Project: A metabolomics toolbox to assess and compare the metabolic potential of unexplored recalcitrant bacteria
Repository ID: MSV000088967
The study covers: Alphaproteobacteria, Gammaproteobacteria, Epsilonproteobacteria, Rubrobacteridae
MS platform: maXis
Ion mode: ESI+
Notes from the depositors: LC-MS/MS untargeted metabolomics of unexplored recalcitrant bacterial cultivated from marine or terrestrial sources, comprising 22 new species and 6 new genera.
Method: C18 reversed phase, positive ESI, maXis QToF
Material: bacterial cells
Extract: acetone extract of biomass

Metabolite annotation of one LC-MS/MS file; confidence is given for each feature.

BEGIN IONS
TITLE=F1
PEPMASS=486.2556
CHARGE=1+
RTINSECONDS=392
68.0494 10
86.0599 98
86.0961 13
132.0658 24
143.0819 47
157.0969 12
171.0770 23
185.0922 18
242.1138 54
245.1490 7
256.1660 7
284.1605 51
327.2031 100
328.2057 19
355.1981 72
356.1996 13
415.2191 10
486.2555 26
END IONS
Ion C21H36N5O8+, likely [M+H]+ of C21H35N5O8; structure open. Class: Carboxylic acids and derivatives.
Annotated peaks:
- 68.0494 C4H6N+
- 86.0599 C4H8NO+
- 86.0961 C5H12N+
- 132.0658 C5H10NO3+
- 143.0819 C6H11N2O2+
- 157.0969 C7H13N2O2+
- 171.0770 C7H11N2O3+
- 185.0922 C8H13N2O3+
- 242.1138 C10H16N3O4+
- 245.1490 C11H21N2O4+
- 256.1660 C12H22N3O3+
- 284.1605 C13H22N3O4+
- 355.1981 C16H27N4O5+ (C5H9NO3 lost)
- 415.2191 C18H31N4O7+ (C3H5NO lost)
- 486.2555 C21H36N5O8+ (precursor)

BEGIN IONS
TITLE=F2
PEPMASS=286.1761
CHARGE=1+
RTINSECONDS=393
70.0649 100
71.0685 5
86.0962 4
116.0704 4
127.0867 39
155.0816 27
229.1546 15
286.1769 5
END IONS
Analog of diprotin A (CCC(C)C(N)C(=O)N1CCCC1C(=O)NC(C(=O)O)C(C)CC); mass difference -56.0626, -C4H8. 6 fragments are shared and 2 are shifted. That gives C13H23N3O4 ([M+H]+). The formula is firmer than the structure.
Annotated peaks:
- 70.0649 C4H8N+
- 86.0962 C5H12N+
- 116.0704 C5H10NO2+ (C8H14N2O2 lost)
- 127.0867 C6H11N2O+ (C7H13NO3 lost)
- 155.0816 C7H11N2O2+ (C6H13NO2 lost)
- 229.1546 C11H21N2O3+ (C2H3NO lost)
- 286.1769 C13H24N3O4+ (precursor)

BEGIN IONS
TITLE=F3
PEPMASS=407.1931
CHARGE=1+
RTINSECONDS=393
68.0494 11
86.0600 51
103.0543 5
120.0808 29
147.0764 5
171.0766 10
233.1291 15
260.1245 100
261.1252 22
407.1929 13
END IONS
Ion C19H27N4O6+, likely [M+H]+ of C19H26N4O6; structure open. Class: Carboxylic acids and derivatives.
Ranked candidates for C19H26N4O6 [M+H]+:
- CC(NC(=O)CNC(=O)C1CC(O)CN1C(=O)C(N)Cc1ccccc1)C(=O)O (in silico) (0.20)
- none of these (0.80)
Annotated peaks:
- 68.0494 C4H6N+
- 86.0600 C4H8NO+
- 103.0543 C8H7+
- 120.0808 C8H10N+
- 147.0764 C5H11N2O3+
- 171.0766 C7H11N2O3+
- 233.1291 C13H17N2O2+ (C6H10N2O4 lost)
- 260.1245 C10H18N3O5+ (C9H9NO lost)
- 407.1929 C19H27N4O6+ (precursor)

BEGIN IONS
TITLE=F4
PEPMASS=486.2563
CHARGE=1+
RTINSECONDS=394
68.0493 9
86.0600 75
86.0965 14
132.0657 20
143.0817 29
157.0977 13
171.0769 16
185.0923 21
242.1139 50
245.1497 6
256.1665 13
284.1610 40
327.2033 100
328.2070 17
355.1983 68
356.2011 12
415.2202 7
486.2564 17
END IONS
Ion C21H36N5O8+, likely [M+H]+ of C21H35N5O8; structure open. Class: Carboxylic acids and derivatives.
Annotated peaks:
- 68.0493 C4H6N+
- 86.0600 C4H8NO+
- 86.0965 C5H12N+
- 132.0657 C5H10NO3+
- 143.0817 C6H11N2O2+
- 157.0977 C7H13N2O2+
- 171.0769 C7H11N2O3+
- 185.0923 C8H13N2O3+
- 242.1139 C10H16N3O4+
- 245.1497 C11H21N2O4+
- 256.1665 C12H22N3O3+
- 284.1610 C13H22N3O4+
- 355.1983 C16H27N4O5+ (C5H9NO3 lost)
- 415.2202 C18H31N4O7+ (C3H5NO lost)
- 486.2564 C21H36N5O8+ (precursor)

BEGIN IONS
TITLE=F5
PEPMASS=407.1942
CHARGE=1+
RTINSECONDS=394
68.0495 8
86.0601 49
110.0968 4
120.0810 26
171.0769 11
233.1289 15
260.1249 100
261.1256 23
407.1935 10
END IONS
Ion C19H27N4O6+, likely [M+H]+ of C19H26N4O6; structure open.
Ranked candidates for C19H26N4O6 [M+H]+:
- CC(NC(=O)CNC(=O)C1CC(O)CN1C(=O)C(N)Cc1ccccc1)C(=O)O (in silico) (0.20)
- none of these (0.80)
Annotated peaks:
- 68.0495 C4H6N+
- 86.0601 C4H8NO+
- 110.0968 C7H12N+
- 120.0810 C8H10N+
- 171.0769 C7H11N2O3+
- 233.1289 C13H17N2O2+ (C6H10N2O4 lost)
- 260.1249 C10H18N3O5+ (C9H9NO lost)
- 407.1935 C19H27N4O6+ (precursor)

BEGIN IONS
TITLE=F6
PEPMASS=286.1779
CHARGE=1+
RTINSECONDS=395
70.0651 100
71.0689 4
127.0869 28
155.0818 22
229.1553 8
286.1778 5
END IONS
Ion C13H24N3O4+, likely [M+H]+ of C13H23N3O4; structure open.
Ranked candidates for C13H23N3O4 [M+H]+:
- Gly-Pro-Ile, CCC(C)C(NC(=O)C1CCCN1C(=O)CN)C(=O)O (0.16)
- Gly-Pro-Leu, CC(C)CC(NC(=O)C1CCCN1C(=O)CN)C(=O)O (0.10)
- none of these (0.74)
Annotated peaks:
- 70.0651 C4H8N+
- 127.0869 C6H11N2O+ (C7H13NO3 lost)
- 155.0818 C7H11N2O2+ (C6H13NO2 lost)
- 229.1553 C11H21N2O3+ (C2H3NO lost)
- 286.1778 C13H24N3O4+ (precursor)

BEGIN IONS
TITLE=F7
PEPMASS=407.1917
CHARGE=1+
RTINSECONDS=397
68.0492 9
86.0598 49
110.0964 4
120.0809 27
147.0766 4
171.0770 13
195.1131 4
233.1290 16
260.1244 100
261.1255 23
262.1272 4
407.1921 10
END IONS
Ion C19H27N4O6+, likely [M+H]+ of C19H26N4O6; structure open. Class: Carboxylic acids and derivatives.
Ranked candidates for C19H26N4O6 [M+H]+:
- CC(NC(=O)CNC(=O)C1CC(O)CN1C(=O)C(N)Cc1ccccc1)C(=O)O (in silico) (0.20)
- none of these (0.80)
Annotated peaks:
- 68.0492 C4H6N+
- 86.0598 C4H8NO+
- 110.0964 C7H12N+
- 120.0809 C8H10N+
- 147.0766 C5H11N2O3+
- 171.0770 C7H11N2O3+
- 195.1131 C10H15N2O2+
- 233.1290 C13H17N2O2+ (C6H10N2O4 lost)
- 260.1244 C10H18N3O5+ (C9H9NO lost)
- 407.1921 C19H27N4O6+ (precursor)

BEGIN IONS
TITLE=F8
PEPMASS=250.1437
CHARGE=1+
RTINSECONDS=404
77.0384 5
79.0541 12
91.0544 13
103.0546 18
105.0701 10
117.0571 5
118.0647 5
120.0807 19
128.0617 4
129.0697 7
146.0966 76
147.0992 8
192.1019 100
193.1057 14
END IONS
Ion formula C14H20NO3+; adduct and structure open. Class: Carboxylic acids and derivatives.
Annotated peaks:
- 77.0384 C6H5+ (C8H15NO3 lost)
- 79.0541 C6H7+ (C8H13NO3 lost)
- 91.0544 C7H7+ (C7H13NO3 lost)
- 103.0546 C8H7+ (C6H13NO3 lost)
- 105.0701 C8H9+ (C6H11NO3 lost)
- 118.0647 C8H8N+ (C6H12O3 lost)
- 120.0807 C8H10N+ (C6H10O3 lost)
- 129.0697 C10H9+ (C4H11NO3 lost)
- 146.0966 C10H12N+ (C4H8O3 lost)
- 192.1019 C11H14NO2+ (C3H6O lost)

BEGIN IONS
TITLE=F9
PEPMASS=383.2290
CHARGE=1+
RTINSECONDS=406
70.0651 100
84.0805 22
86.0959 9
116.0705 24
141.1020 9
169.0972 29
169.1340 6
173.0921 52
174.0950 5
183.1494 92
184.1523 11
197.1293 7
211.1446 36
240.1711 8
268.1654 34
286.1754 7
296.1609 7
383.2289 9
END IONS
Ion C18H31N4O5+, likely [M+H]+ of C18H30N4O5; structure open. Class: Polypeptides.
Ranked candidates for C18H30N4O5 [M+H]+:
- CCC(C)C(NC(=O)C1CCCN1)C(=O)NCC(=O)N1CCCC1C(=O)O (in silico) (0.07)
- CC(C)CC(NC(=O)C1CCCN1)C(=O)NCC(=O)N1CCCC1C(=O)O (in silico) (0.06)
- none of these (0.87)
Annotated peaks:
- 70.0651 C4H8N+
- 84.0805 C5H10N+
- 86.0959 C5H12N+
- 116.0705 C5H10NO2+
- 141.1020 C7H13N2O+
- 169.0972 C8H13N2O2+
- 169.1340 C9H17N2O+
- 173.0921 C7H13N2O3+
- 183.1494 C10H19N2O+
- 197.1293 C10H17N2O2+ (C8H14N2O3 lost)
- 211.1446 C11H19N2O2+ (C7H12N2O3 lost)
- 240.1711 C12H22N3O2+ (C6H9NO3 lost)
- 268.1654 C13H22N3O3+ (C5H9NO2 lost)
- 286.1754 C13H24N3O4+ (C5H7NO lost)
- 296.1609 C14H22N3O4+ (C4H9NO lost)
- 383.2289 C18H31N4O5+ (precursor)

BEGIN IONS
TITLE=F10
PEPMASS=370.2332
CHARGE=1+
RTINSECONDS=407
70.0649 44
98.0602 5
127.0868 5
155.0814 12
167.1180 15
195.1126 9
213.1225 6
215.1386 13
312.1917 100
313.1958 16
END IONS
Ion C18H32N3O5+, likely [M+H]+ of C18H31N3O5; structure open. Class: Carboxylic acids and derivatives.
Ranked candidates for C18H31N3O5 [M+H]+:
- CC(=O)CC(C)(C)NCC(=O)N1CCCC1C(=O)NC(C(=O)O)C(C)C (in silico) (0.18)
- none of these (0.82)
Annotated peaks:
- 70.0649 C4H8N+
- 98.0602 C5H8NO+
- 127.0868 C6H11N2O+
- 155.0814 C7H11N2O2+
- 167.1180 C9H15N2O+
- 195.1126 C10H15N2O2+ (C8H17NO3 lost)
- 213.1225 C10H17N2O3+ (C8H15NO2 lost)
- 215.1386 C10H19N2O3+ (C8H13NO2 lost)
- 312.1917 C15H26N3O4+ (C3H6O lost)

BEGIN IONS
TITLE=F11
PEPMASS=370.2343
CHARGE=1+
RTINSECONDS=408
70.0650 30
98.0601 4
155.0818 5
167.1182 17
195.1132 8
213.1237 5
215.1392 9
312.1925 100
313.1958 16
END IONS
Ion C18H32N3O5+, likely [M+H]+ of C18H31N3O5; structure open. Class: Carboxylic acids and derivatives.
Ranked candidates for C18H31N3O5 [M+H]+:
- CC(=O)CC(C)(C)NCC(=O)N1CCCC1C(=O)NC(C(=O)O)C(C)C (in silico) (0.18)
- none of these (0.82)
Annotated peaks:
- 70.0650 C4H8N+
- 98.0601 C5H8NO+
- 155.0818 C7H11N2O2+
- 167.1182 C9H15N2O+
- 195.1132 C10H15N2O2+ (C8H17NO3 lost)
- 213.1237 C10H17N2O3+ (C8H15NO2 lost)
- 215.1392 C10H19N2O3+ (C8H13NO2 lost)
- 312.1925 C15H26N3O4+ (C3H6O lost)

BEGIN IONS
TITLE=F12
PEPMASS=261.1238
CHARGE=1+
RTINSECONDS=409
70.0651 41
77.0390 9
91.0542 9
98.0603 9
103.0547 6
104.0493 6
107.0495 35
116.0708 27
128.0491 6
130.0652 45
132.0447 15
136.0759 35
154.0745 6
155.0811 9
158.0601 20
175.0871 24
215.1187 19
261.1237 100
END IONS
Ion formula C14H17N2O3+; adduct and structure open.
Annotated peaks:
- 70.0651 C4H8N+ (C10H9NO3 lost)
- 77.0390 C6H5+ (C8H12N2O3 lost)
- 91.0542 C7H7+ (C7H10N2O3 lost)
- 98.0603 C5H8NO+ (C9H9NO2 lost)
- 103.0547 C8H7+ (C6H10N2O3 lost)
- 104.0493 C7H6N+ (C7H11NO3 lost)
- 107.0495 C7H7O+ (C7H10N2O2 lost)
- 116.0708 C5H10NO2+ (C9H7NO lost)
- 128.0491 C9H6N+ (C5H11NO3 lost)
- 130.0652 C9H8N+ (C5H9NO3 lost)
- 132.0447 C8H6NO+ (C6H11NO2 lost)
- 136.0759 C8H10NO+ (C6H7NO2 lost)
- 154.0745 C7H10N2O2+•
- 155.0811 C7H11N2O2+ (C7H6O lost)
- 158.0601 C10H8NO+ (C4H9NO2 lost)
- 175.0871 C10H11N2O+ (C4H6O2 lost)
- 215.1187 C13H15N2O+ (CH2O2 lost)
- 261.1237 C14H17N2O3+ (precursor)
